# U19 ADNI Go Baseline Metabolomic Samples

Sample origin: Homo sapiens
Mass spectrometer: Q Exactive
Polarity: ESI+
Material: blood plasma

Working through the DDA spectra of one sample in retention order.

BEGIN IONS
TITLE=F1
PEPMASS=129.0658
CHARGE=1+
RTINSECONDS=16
56.0502 2
83.0609 100 C4H7N2+ (CH2O2 lost)
84.0448 59 C4H6NO+ (CH3NO lost)
84.0812 21
129.0658 40 precursor
END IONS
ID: Composition C5H9N2O2+; not identified further. Likely class: Carboxylic acids and derivatives.
Possible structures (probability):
- Glutamine, NC(=O)CCC(N)C(=O)O as [M+H-H2O]+ (30%)
- 2-Amino-4-cyanobutanoic acid, N#CCCC(N)C(=O)O as [M+H]+ (17%)
- 5-amino-3,4-dihydro-2H-pyrrole-2-carboxylic acid, NC1=NC(C(=O)O)CC1 as [M+H]+ (6%)
- not listed (47%)

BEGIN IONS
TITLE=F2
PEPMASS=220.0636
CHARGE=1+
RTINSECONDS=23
84.0449 24 C4H6NO+
85.0289 6 C4H5O2+
88.0397 100 C3H6NO2+
90.9770 6
112.0395 10 C5H6NO2+
130.0498 81 C5H8NO3+ (C3H6OS lost)
157.0759 9
158.0598 11
175.0863 17
203.0811 10
END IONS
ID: Ion C8H14NO4S+, likely [M+H]+ of C8H13NO4S; structure open. Likely class: Carboxylic acids and derivatives.
Possible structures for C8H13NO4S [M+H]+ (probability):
- N-acetyl-S-(1Z)-propenyl-cysteine-sulfoxide, CC=CS(=O)CC(NC(C)=O)C(=O)O (19%)
- not listed (81%)

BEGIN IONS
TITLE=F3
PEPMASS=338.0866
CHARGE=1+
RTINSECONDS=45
80.9485 13
82.9453 6
85.0289 13 C4H5O2+
94.0655 6 C6H8N+
120.0444 25 C7H6NO+
121.0284 8 C7H5O2+
141.0181 8 C6H5O4+
162.0547 100 C9H8NO2+
163.0579 8
180.0650 28 C9H10NO3+
END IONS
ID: Composition C15H16NO8+; not identified further.

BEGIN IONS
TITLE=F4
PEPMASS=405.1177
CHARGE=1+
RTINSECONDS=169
80.9484 17
82.9455 6
85.0289 7 C4H5O2+
90.9770 7
107.0494 11 C7H7O+
119.0493 15 C8H7O+
135.0441 25 C8H7O2+
229.0857 100 C14H13O3+
230.0892 20
294.0886 9
END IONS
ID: Ion C20H21O9+, likely [M+H]+ of C20H20O9; structure open. Likely class: Stilbenes.
Possible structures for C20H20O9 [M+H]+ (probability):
- Resveratrol-3-O-glucuronide, O=C(O)C1OC(Oc2cc(O)cc(C=Cc3ccc(O)cc3)c2)C(O)C(O)C1O (47%)
- Resveratrol 4'-O-glucuronide, O=C(O)C1OC(Oc2ccc(C=Cc3cc(O)cc(O)c3)cc2)C(O)C(O)C1O (23%)
- O=COC1OC(Oc2cc(O)cc(C=Cc3ccc(O)cc3)c2)C(O)C(O)C1O (4%)
- O=C(O)C1OC(Oc2ccc(C=Cc3ccc(O)cc3)cc2O)C(O)C(O)C1O (4%)
- O=C(O)C1OC(O)C(Oc2cc(O)cc(C=Cc3ccc(O)cc3)c2)C(O)C1O (3%)
- not listed (19%)

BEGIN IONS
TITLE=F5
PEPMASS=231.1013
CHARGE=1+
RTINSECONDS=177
96.9222 25
107.0493 52 C7H7O+
121.0648 62 C8H9O+
122.0682 8
125.0596 10 C7H9O2+
137.0596 100 C8H9O2+ (C6H6O lost)
138.0629 12
164.9201 21
208.9547 11
231.1013 19 precursor
END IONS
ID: C14H14O3, [M+H]+: Dihydroresveratrol or an isomer (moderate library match). Oc1ccc(CCc2cc(O)cc(O)c2)cc1. Belongs to Phenylpropanoids and polyketides > Stilbenes.

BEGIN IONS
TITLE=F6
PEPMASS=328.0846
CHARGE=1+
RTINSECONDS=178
80.9485 6
90.9771 7
107.0491 6 C7H7O+
121.0650 16 C8H9O+
137.0597 36 C8H9O2+
184.8093 7
198.0611 6
231.1013 100 C14H15O3+ (H3NO3S lost)
232.1048 24
249.0018 6
END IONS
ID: Ion C14H18NO6S+, likely [M+NH4]+ of C14H14O6S; structure open. Likely class: Stilbenes.
Possible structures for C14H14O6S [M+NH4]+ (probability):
- O=S(=O)(O)Oc1cc(O)cc(CCc2cccc(O)c2)c1 (in silico) (8%)
- dihydroresveratrol-3-O-sulfate, O=S(=O)(O)Oc1cc(O)cc(CCc2ccc(O)cc2)c1 (4%)
- O=S(=O)(O)Oc1cccc(CCc2cc(O)cc(O)c2)c1 (in silico) (3%)
- not listed (85%)

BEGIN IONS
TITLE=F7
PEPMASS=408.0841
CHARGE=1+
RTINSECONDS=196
80.9485 16
90.9772 29
121.0649 70 C8H9O+
215.1065 35 C14H15O2+
258.0316 15 C14H9ClNO2+
286.0262 100 C15H9ClNO3+
287.0296 27
288.0234 17
304.0368 66 C15H11ClNO4+
408.0840 19 precursor
END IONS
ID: Ion C19H19ClNO7+, likely [M+H]+ of C19H18ClNO7; structure open. Likely class: Benzene and substituted derivatives.
Possible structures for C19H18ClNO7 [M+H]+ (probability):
- CCOC(=O)c1c(COCC(=O)O)nc(C)c(C(=O)O)c1-c1ccccc1Cl (49%)
- CCOC(=O)c1c(C)nc(CO)c(C(=O)OCC(=O)O)c1-c1ccccc1Cl (in silico) (3%)
- not listed (48%)

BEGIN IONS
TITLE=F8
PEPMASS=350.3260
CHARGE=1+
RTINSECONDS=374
57.0706 9 C4H9+
71.0861 8 C5H11+
80.9483 7
89.0601 85
90.9771 38
107.0707 7 C4H11O3+
133.0858 12
151.0964 100 C6H15O4+
152.0995 7
310.3461 5
END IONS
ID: Ion C19H44NO4+, likely [M+NH4]+ of C19H40O4; structure open. Likely class: Organooxygen compounds.
Possible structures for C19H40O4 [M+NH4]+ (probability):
- 2-[2-(2-tridecoxyethoxy)ethoxy]ethanol, CCCCCCCCCCCCCOCCOCCOCCO (50%)
- 2-[2-(2-tridecan-2-yloxyethoxy)ethoxy]ethanol, CCCCCCCCCCCC(C)OCCOCCOCCO (9%)
- not listed (41%)

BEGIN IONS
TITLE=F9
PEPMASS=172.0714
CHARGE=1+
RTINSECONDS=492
70.0406 2
90.9036 4
100.1124 32
128.1433 12
130.0611 100 C4H8N3O2+ (C2H2O lost)
131.0645 4
131.9297 6
133.0636 3
149.9402 13
172.0714 4 precursor
END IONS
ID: Ion C6H10N3O3+, likely [M+H]+ of C6H9N3O3; structure open.
Possible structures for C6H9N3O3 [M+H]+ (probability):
- 1-[2-(nitromethylidene)imidazolidin-1-yl]ethanone, CC(=O)N1CCNC1=C[N+](=O)[O-] (11%)
- not listed (89%)
